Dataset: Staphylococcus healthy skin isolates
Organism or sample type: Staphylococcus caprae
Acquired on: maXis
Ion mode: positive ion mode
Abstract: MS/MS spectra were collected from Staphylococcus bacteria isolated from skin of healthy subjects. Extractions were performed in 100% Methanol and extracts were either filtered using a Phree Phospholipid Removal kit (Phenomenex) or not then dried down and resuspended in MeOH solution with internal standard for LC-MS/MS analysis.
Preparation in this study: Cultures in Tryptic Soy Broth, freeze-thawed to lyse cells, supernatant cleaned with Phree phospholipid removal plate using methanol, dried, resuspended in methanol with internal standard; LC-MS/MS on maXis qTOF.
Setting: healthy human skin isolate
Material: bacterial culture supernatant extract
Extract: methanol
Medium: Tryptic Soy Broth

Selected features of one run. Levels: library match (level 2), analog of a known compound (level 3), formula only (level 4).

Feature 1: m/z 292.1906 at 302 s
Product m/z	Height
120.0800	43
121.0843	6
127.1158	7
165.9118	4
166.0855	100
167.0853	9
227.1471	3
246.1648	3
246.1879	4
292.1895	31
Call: Tentative: Phe-C8:0 (C17H25NO3, [M+H]+), C(CCCC)CCC(=O)NC(Cc1ccccc1)C(=O)O, or a close isomer.
Peak assignments: 120.0800: C8H10N+; 166.0855: C9H12NO2+; 292.1895: precursor

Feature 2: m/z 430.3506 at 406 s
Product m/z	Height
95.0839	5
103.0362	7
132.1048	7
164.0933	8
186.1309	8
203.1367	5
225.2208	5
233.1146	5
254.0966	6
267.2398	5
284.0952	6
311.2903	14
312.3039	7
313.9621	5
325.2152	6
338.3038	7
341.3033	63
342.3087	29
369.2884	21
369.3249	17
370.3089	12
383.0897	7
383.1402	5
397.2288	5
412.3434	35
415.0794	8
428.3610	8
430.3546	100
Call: C24H48NO5+ fits the precursor and fragments; [M+H]+ of C24H47NO5. Structure not assigned.
Peak assignments: 95.0839: C7H11+; 164.0933: C6H14NO4+; 225.2208: C15H29O+; 311.2903: C20H39O2+; 338.3038: C21H40NO2+ loss of C3H8O3; 341.3033: C21H41O3+ loss of C3H7NO2; 412.3434: C24H46NO4+ loss of H2O; 430.3546: precursor

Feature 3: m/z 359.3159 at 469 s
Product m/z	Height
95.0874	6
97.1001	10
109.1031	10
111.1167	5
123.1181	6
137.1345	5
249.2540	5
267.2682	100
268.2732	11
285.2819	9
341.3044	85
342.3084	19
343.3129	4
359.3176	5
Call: The ion is C21H43O4+. Confidence 1.00.
Peak assignments: 97.1001: C7H13+; 111.1167: C8H15+; 123.1181: C9H15+; 267.2682: C18H35O+ loss of C3H8O3; 341.3044: C21H41O3+ loss of H2O; 359.3176: precursor

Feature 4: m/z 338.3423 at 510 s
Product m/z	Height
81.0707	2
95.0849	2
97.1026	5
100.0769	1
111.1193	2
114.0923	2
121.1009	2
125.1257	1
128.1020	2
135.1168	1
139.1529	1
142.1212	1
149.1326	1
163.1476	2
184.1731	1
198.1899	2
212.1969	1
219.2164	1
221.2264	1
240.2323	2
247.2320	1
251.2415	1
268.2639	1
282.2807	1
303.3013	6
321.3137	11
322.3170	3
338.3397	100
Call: Ion C22H44NO+, likely [M+H]+ of C22H43NO; structure open. Confidence 0.95.
Peak assignments: 81.0707: C6H9+; 95.0849: C7H11+; 97.1026: C7H13+; 100.0769: C5H10NO+; 114.0923: C6H12NO+; 121.1009: C9H13+; 135.1168: C10H15+; 142.1212: C8H16NO+; 149.1326: C11H17+; 163.1476: C12H19+; 221.2264: C16H29+; 240.2323: C15H30NO+ loss of C7H14; 268.2639: C17H34NO+ loss of C5H10; 282.2807: C18H36NO+ loss of C4H8; 303.3013: C22H39+ loss of H2O + NH3; 321.3137: C22H41O+ loss of NH3; 338.3397: precursor

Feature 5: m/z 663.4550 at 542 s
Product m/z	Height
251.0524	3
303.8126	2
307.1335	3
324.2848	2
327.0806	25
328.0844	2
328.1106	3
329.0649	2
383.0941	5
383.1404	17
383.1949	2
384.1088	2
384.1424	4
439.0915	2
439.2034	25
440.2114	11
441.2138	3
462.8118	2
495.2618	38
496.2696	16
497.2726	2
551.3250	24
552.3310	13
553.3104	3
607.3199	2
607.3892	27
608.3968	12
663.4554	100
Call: The ion is C42H64O4P+. Confidence 0.94.
Peak assignments: 383.1404: C22H24O4P+; 439.2034: C26H32O4P+; 495.2618: C30H40O4P+; 551.3250: C34H48O4P+; 607.3892: C38H56O4P+ loss of C4H8; 663.4554: precursor

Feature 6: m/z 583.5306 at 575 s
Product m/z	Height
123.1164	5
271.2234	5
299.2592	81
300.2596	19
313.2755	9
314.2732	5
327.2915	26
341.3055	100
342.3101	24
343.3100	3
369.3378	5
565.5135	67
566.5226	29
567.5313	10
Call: Best ion formula, uncertain: C36H71O5+.
Peak assignments: 123.1164: C9H15+; 271.2234: C16H31O3+; 299.2592: C18H35O3+; 313.2755: C19H37O3+; 327.2915: C20H39O3+; 341.3055: C21H41O3+; 369.3378: C23H45O3+; 565.5135: C36H69O4+ loss of H2O

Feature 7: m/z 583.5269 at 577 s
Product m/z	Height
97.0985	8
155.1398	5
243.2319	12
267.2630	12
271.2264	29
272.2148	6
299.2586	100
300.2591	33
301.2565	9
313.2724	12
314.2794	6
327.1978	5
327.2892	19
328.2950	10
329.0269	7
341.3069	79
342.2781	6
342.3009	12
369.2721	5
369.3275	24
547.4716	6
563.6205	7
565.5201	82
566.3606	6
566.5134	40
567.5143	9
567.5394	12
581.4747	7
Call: Best ion formula, uncertain: C36H71O5+.
Peak assignments: 243.2319: C15H31O2+; 271.2264: C16H31O3+; 299.2586: C18H35O3+; 313.2724: C19H37O3+; 327.2892: C20H39O3+; 341.3069: C21H41O3+; 565.5201: C36H69O4+ loss of H2O
